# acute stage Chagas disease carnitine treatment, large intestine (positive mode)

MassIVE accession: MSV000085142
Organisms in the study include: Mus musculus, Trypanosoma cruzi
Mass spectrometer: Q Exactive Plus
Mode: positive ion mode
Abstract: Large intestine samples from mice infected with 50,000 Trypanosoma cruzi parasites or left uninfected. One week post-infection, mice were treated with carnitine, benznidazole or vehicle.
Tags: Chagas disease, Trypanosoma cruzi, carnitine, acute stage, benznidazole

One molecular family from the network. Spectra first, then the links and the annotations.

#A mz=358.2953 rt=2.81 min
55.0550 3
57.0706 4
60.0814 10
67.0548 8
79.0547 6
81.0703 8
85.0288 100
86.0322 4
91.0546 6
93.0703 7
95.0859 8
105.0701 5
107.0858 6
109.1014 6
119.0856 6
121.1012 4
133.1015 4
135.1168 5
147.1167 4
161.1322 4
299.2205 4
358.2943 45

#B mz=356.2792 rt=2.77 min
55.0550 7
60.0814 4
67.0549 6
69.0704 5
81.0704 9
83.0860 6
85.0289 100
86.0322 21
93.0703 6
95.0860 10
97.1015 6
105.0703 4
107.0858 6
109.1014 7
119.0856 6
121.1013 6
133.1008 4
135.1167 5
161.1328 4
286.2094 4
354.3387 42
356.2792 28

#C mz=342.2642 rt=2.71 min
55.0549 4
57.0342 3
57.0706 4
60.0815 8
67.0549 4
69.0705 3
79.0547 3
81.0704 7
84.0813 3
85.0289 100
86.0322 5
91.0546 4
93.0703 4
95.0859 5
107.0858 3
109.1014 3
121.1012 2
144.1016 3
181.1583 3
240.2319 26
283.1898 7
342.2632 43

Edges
C to A: +16.0311, +CH4
B to A: +2.0161, +H2

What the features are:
A: acylcarnitine; CAR 13:0; C20H39NO4; [M+H]+. The spectrum gives chain length, not branching or attachment site.
C: Fragments: 240.2319 C15H30NO+, 85.0289 C4H5O2+. Level 3: CAR 12:1 | C19H35NO4 | [M+H]+. Double-bond position and branching are not determined.
B: CAR 13:1, C20H37NO4, [M+H]+; acylcarnitine by its class-specific fragments. Double-bond position and branching are not determined.
